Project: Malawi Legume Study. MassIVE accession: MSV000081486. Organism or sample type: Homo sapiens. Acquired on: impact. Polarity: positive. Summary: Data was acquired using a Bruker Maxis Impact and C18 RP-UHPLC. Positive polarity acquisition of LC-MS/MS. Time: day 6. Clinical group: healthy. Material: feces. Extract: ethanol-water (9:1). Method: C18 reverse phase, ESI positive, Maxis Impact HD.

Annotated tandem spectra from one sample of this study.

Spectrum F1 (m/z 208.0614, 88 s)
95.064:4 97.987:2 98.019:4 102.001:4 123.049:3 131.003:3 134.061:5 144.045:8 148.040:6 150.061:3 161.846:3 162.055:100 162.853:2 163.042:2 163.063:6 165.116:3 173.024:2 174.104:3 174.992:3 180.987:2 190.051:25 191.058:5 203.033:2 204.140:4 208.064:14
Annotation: Ion C10H10NO4+, likely [M+H]+ of C10H9NO4; structure open.
Fragment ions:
190.051 C10H8NO3+ (H2O lost)
162.055 C9H8NO2+ (CH2O2 lost)
148.040 C8H6NO2+ (C2H4O2 lost)
144.045 C9H6NO+ (CH2O2 + H2O lost)
134.061 C8H8NO+ (C2H2O3 lost)
Ranked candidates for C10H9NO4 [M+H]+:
2-(6-hydroxy-2-oxo-1,3-dihydroindol-3-yl)acetic acid, O=C(O)CC1C(=O)Nc2cc(O)ccc21, p=0.08
2-(7-hydroxy-2-oxo-1,3-dihydroindol-3-yl)acetic acid, O=C(O)CC1C(=O)Nc2c(O)cccc21, p=0.07
2-(5-hydroxy-2-oxo-1,3-dihydroindol-3-yl)acetic acid, O=C(O)CC1C(=O)Nc2ccc(O)cc21 (in silico), p=0.05
something else, p=0.80

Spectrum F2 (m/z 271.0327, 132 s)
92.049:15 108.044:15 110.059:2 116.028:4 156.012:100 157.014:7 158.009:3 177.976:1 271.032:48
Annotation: [M+H]+, C9H10N4O2S2, Cc1nnc(NS(=O)(=O)c2ccc(N)cc2)s1, sulfamethizole [level 2]. (Benzenoids > Benzene and substituted derivatives).
Fragment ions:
271.032 C9H11N4O2S2+ precursor
158.009 C6H8NS2+ (C3H3N3O2 lost)
156.012 C6H6NO2S+ (piece *S(=O)(=O)c1ccc(N)cc1)
116.028 C3H6N3S+ (C6H5NO2S lost)
108.044 C6H6NO+ (C3H5N3OS2 lost)
92.049 C6H6N+ (piece *c1ccc(N)cc1)

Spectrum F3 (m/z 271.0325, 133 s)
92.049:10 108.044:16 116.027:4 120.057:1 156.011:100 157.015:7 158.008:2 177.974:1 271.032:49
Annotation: C9H10N4O2S2, seen as [M+H]+. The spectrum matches sulfamethizole, Cc1nnc(NS(=O)(=O)c2ccc(N)cc2)s1 (MSI level 2). Compound class: Benzenoids / Benzene and substituted derivatives.
Fragment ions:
271.032 C9H11N4O2S2+ precursor
156.011 C6H6NO2S+ (piece *S(=O)(=O)c1ccc(N)cc1)
116.027 C3H6N3S+ (C6H5NO2S lost)
108.044 C6H6NO+ (C3H5N3OS2 lost)
92.049 C6H6N+ (piece *c1ccc(N)cc1)

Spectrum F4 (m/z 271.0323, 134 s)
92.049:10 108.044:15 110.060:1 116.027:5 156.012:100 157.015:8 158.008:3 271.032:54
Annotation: sulfamethizole, C9H10N4O2S2, [M+H]+, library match (level 2). SMILES Cc1nnc(NS(=O)(=O)c2ccc(N)cc2)s1. Class: Benzene and substituted derivatives.
Fragment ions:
271.032 C9H11N4O2S2+ precursor
158.008 C6H8NS2+ (C3H3N3O2 lost)
156.012 C6H6NO2S+ (piece *S(=O)(=O)c1ccc(N)cc1)
116.027 C3H6N3S+ (C6H5NO2S lost)
108.044 C6H6NO+ (C3H5N3OS2 lost)
92.049 C6H6N+ (piece *c1ccc(N)cc1)

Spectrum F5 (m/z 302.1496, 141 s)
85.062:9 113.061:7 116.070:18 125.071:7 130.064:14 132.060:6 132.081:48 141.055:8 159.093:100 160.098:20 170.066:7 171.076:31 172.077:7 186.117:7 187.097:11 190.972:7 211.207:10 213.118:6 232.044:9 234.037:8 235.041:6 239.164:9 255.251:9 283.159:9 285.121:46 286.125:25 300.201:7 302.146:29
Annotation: [M+H]+ of C16H19N3O3: trp-pro, NC(Cc1c[nH]c2ccccc12)C(=O)N1CCCC1C(=O)O, or an isomer much like it. Likely class: Carboxylic acids and derivatives.
Fragment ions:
171.076 C7H11N2O3+ (C9H9N lost)
159.093 C10H11N2+ (C6H9NO3 lost)
141.055 C7H9O3+ (C9H11N3 lost)
132.081 C9H10N+ (C7H10N2O3 lost)
130.064 C9H8N+ (C7H12N2O3 lost)
125.071 C6H9N2O+ (C10H11NO2 lost)
116.070 C5H10NO2+ (C11H10N2O lost)
113.061 C6H9O2+ (C10H11N3O lost)
Ranked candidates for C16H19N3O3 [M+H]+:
trp-pro, NC(Cc1c[nH]c2ccccc12)C(=O)N1CCCC1C(=O)O, p=0.91
something else, p=0.09

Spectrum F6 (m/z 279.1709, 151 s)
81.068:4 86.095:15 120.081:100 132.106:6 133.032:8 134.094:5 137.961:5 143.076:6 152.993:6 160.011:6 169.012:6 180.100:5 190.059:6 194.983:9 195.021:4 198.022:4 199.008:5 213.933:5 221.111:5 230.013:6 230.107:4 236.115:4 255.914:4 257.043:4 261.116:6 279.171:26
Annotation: Ion C15H23N2O3+, likely [M+H]+ of C15H22N2O3; structure open. Likely class: Carboxylic acids and derivatives.
Fragment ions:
279.171 C15H23N2O3+ precursor
120.081 C8H10N+ (C7H13NO3 lost)
Ranked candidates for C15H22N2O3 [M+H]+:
H-Phe-Leu-OH, CC(C)CC(NC(=O)C(N)Cc1ccccc1)C(=O)O, p=0.15
Phenylalanylisoleucine, CCC(C)C(NC(=O)C(N)Cc1ccccc1)C(=O)O, p=0.04
something else, p=0.81

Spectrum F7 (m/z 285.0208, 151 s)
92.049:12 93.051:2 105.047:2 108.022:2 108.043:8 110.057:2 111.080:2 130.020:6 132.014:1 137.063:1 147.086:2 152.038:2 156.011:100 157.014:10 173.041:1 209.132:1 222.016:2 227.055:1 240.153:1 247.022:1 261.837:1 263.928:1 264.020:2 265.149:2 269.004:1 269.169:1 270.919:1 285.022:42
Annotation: C10H9ClN4O2S, [M+H]+: Sulfachloropyridazine or an isomer (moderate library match). Nc1ccc(S(=O)(=O)Nc2ccc(Cl)nn2)cc1 Ambiguous: Sulfaclozine (Nc1ccc(S(=O)(=O)Nc2cncc(Cl)n2)cc1) fits too. Class: Benzenoids / Benzene and substituted derivatives.
Fragment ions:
285.022 C10H10ClN4O2S+ precursor
156.011 C6H6NO2S+ (C4H4ClN3 lost)
92.049 C6H6N+ (C4H4ClN3O2S lost)

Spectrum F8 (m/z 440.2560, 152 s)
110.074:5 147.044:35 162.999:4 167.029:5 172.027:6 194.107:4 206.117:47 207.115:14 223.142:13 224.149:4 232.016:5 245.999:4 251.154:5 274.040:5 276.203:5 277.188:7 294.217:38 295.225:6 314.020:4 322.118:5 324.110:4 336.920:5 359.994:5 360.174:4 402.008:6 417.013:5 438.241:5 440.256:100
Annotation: Ion C25H34N3O4+, likely [M+H]+ of C25H33N3O4; structure open.
Fragment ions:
440.256 C25H34N3O4+ precursor
294.217 C16H28N3O2+ (C9H6O2 lost)
251.154 C17H19N2+ (C8H15NO4 lost)
207.115 C16H15+
206.117 C12H16NO2+
147.044 C9H7O2+
Ranked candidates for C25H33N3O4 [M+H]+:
O=C(C=Cc1ccc(O)cc1)NCCCCNCCCNC(=O)CCc1ccc(O)cc1 (in silico), p=0.12
NCCCCN(CCCNC(=O)CCc1ccc(O)cc1)C(=O)C=Cc1ccc(O)cc1 (in silico), p=0.04
something else, p=0.84

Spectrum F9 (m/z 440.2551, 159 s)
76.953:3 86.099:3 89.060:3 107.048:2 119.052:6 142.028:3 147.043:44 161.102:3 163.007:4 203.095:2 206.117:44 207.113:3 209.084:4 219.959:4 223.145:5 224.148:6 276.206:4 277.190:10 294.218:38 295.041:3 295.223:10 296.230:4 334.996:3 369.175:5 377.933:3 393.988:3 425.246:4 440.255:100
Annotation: Ion C25H34N3O4+, likely [M+H]+ of C25H33N3O4; structure open. Likely class: Cinnamic acids and derivatives.
Fragment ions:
440.255 C25H34N3O4+ precursor
294.218 C16H28N3O2+ (C9H6O2 lost)
277.190 C16H25N2O2+ (C9H9NO2 lost)
276.206 C16H26N3O+ (C9H8O3 lost)
223.145 C12H19N2O2+
207.113 C11H15N2O2+
206.117 C12H16NO2+
Ranked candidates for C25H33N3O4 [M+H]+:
NCCCCN(CCCNC(=O)CCc1ccc(O)cc1)C(=O)C=Cc1ccc(O)cc1 (in silico), p=0.13
O=C(C=Cc1ccc(O)cc1)NCCCCNCCCNC(=O)CCc1ccc(O)cc1 (in silico), p=0.09
something else, p=0.78

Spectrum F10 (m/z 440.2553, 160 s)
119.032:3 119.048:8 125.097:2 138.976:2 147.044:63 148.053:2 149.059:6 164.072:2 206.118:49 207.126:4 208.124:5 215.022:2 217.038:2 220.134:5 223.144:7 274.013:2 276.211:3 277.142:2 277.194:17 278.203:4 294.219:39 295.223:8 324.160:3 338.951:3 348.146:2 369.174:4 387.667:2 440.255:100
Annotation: Ion C25H34N3O4+, likely [M+H]+ of C25H33N3O4; structure open. Likely class: Cinnamic acids and derivatives.
Fragment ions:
440.255 C25H34N3O4+ precursor
324.160 C20H22NO3+ (C5H12N2O lost)
294.219 C16H28N3O2+ (C9H6O2 lost)
277.194 C21H25+ (C4H9N3O4 lost)
223.144 C12H19N2O2+
220.134 C13H18NO2+
206.118 C12H16NO2+
149.059 C9H9O2+
147.044 C9H7O2+
119.048 C8H7O+
Ranked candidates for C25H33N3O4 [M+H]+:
NCCCCN(CCCNC(=O)CCc1ccc(O)cc1)C(=O)C=Cc1ccc(O)cc1 (in silico), p=0.13
O=C(C=Cc1ccc(O)cc1)NCCCCNCCCNC(=O)CCc1ccc(O)cc1 (in silico), p=0.09
something else, p=0.78

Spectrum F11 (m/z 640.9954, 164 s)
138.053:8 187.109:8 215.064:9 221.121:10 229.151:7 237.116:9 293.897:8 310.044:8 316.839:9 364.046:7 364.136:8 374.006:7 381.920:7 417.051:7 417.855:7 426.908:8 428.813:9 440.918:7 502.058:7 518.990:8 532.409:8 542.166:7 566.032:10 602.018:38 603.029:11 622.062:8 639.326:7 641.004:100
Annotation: Not annotated.

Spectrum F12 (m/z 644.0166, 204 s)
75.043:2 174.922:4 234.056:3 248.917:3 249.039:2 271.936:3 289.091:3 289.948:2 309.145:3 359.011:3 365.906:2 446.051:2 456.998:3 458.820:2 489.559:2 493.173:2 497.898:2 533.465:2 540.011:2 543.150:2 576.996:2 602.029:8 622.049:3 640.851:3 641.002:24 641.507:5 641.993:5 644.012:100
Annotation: Unknown.

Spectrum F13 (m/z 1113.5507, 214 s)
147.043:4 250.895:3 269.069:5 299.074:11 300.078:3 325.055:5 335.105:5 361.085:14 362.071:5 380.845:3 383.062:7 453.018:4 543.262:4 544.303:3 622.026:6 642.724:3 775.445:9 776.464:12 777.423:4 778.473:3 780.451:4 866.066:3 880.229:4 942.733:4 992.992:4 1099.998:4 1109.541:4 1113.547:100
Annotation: Ion C53H86NaO23+, likely [M+Na]+ of C53H86O23; structure open. This ion alone may not settle the call.
Fragment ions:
1113.547 C53H86NaO23+ precursor
383.062 C16H15O11+
299.074 C11H16NaO8+
147.043 C9H7O2+

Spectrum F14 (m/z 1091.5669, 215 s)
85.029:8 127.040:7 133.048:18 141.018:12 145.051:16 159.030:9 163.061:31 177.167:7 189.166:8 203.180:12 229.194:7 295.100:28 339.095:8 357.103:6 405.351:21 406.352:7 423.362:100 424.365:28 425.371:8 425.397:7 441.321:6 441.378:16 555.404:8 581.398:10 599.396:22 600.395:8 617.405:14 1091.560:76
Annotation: Ion C53H87O23+, likely [M+H]+ of C53H86O23; structure open.
Fragment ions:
1091.560 C53H87O23+ precursor
617.405 C36H57O8+
441.321 C25H45O6+
425.397 C27H53O3+
423.362 C30H47O+
405.351 C30H45+
357.103 C12H21O12+
339.095 C12H19O11+
229.194 C17H25+
203.180 C15H23+
163.061 C6H11O5+
159.030 C6H7O5+
141.018 C6H5O4+
133.048 C5H9O4+
127.040 C6H7O3+
85.029 C4H5O2+
Ranked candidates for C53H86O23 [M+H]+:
CC1(C)CC(OC2OCC(O)C(O)C2O)C2(C)CCC3(C)C(=CCC4C5(C)CCC(OC6OC(C(=O)O)C(O)C(O)C6OC6OC(CO)C(O)C(O)C6OC6OC(CO)C(O)C(O)C6O)C(C)(CO)C5CCC43C)C2C1 (in silico), p=0.09
CC1(C)CC2C3=CCC4C5(C)CCC(OC6OC(C(=O)O)C(O)C(O)C6OC6OC(CO)C(O)C(O)C6OC6OC(CO)C(O)C(O)C6O)C(C)(CO)C5CCC4(C)C3(C)CCC2(C)CC1OC1OCC(O)C(O)C1O, p=0.08
something else, p=0.83

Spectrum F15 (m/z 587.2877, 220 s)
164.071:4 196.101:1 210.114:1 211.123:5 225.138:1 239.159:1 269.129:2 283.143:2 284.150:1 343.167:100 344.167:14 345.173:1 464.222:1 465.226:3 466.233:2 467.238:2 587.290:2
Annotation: Ion C33H39N4O6+, likely [M+H]+ of C33H38N4O6; structure open. Likely class: Tetrapyrroles and derivatives.
Fragment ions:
587.290 C33H39N4O6+ precursor
211.123 C14H15N2+
164.071 C9H10NO2+
Ranked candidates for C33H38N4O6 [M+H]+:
C=CC1=C(C)C(Cc2[nH]c(C=C3N=C(CC4NC(=O)C(C)=C4C=C)C(C)=C3CCC(=O)O)c(CCC(=O)O)c2C)NC1=O (in silico), p=0.13
something else, p=0.87

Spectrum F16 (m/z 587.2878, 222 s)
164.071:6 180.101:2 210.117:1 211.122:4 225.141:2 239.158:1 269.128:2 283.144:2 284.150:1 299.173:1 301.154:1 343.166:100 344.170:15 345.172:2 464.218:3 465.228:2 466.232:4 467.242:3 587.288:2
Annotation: Ion C33H39N4O6+, likely [M+H]+ of C33H38N4O6; structure open. Likely class: Tetrapyrroles and derivatives.
Fragment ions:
587.288 C33H39N4O6+ precursor
343.166 C19H23N2O4+
164.071 C9H10NO2+
Ranked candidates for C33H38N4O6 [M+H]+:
C=CC1=C(C)C(Cc2[nH]c(C=C3N=C(CC4NC(=O)C(C)=C4C=C)C(C)=C3CCC(=O)O)c(CCC(=O)O)c2C)NC1=O (in silico), p=0.13
something else, p=0.87

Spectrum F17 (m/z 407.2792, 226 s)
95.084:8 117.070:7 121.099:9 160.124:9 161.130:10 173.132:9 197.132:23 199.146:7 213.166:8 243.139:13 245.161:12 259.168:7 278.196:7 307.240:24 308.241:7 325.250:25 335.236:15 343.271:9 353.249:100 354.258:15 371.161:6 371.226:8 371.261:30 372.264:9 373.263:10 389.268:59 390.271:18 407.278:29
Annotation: Composition C24H39O5+; not identified further. Likely class: Steroids and steroid derivatives.
Fragment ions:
407.278 C24H39O5+ precursor
389.268 C24H37O4+ (H2O lost)
371.261 C24H35O3+ (2 H2O lost)
353.249 C24H33O2+ (3 H2O lost)
335.236 C24H31O+ (H8O4 lost)
325.250 C23H33O+ (CH6O4 lost)
307.240 C23H31+ (CH8O5 lost)
259.168 C17H23O2+ (C7H16O3 lost)
197.132 C15H17+
173.132 C13H17+
117.070 C9H9+

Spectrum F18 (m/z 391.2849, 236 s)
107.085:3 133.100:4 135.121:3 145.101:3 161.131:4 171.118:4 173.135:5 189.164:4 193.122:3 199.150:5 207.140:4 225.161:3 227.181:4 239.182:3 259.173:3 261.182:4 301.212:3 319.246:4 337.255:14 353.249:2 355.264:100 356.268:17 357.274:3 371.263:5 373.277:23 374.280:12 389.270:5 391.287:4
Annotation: C24H40O5, [M+H-H2O]+: cholic acid or an isomer (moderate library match). CC(CCC(=O)O)C1CCC2C3C(O)CC4CC(O)CCC4(C)C3CC(O)C12C. Belongs to Lipids and lipid-like molecules > Steroids and steroid derivatives.
Fragment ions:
391.287 C24H39O4+ precursor
373.277 C24H37O3+ (H2O lost)
355.264 C24H35O2+ (2 H2O lost)
337.255 C24H33O+ (3 H2O lost)
227.181 C17H23+ (C7H16O4 lost)
207.140 C13H19O2+ (C11H20O2 lost)
199.150 C15H19+ (C9H20O4 lost)
193.122 C12H17O2+ (C12H22O2 lost)
171.118 C13H15+
145.101 C11H13+
107.085 C8H11+

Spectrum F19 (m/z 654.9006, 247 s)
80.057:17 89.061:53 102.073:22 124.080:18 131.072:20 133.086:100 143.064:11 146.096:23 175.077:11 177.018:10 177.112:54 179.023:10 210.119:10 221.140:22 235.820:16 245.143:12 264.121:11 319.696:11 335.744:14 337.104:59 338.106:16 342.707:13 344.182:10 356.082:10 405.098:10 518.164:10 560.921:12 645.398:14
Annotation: No annotation.

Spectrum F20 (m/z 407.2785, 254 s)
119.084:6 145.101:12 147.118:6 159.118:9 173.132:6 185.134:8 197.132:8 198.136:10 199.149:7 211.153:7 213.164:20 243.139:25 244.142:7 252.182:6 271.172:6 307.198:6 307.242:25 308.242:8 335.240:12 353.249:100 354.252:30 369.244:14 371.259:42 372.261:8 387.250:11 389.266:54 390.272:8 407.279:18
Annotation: C24H38O5, [M+H]+: 3-alpha-7-beta-12-keto or an isomer (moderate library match). C12CCC(C(C)CCC(=O)O)C1(C)C(=O)CC1C2C(O)CC2CC(O)CCC21C. Class: Lipids and lipid-like molecules > Steroids and steroid derivatives.
Fragment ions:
407.279 C24H39O5+ precursor
389.266 C24H37O4+ (H2O lost)
371.259 C24H35O3+ (2 H2O lost)
353.249 C24H33O2+ (3 H2O lost)
307.242 C23H31+ (CH8O5 lost)
213.164 C16H21+ (C8H18O5 lost)
199.149 C15H19+
197.132 C15H17+
185.134 C14H17+
147.118 C11H15+
145.101 C11H13+
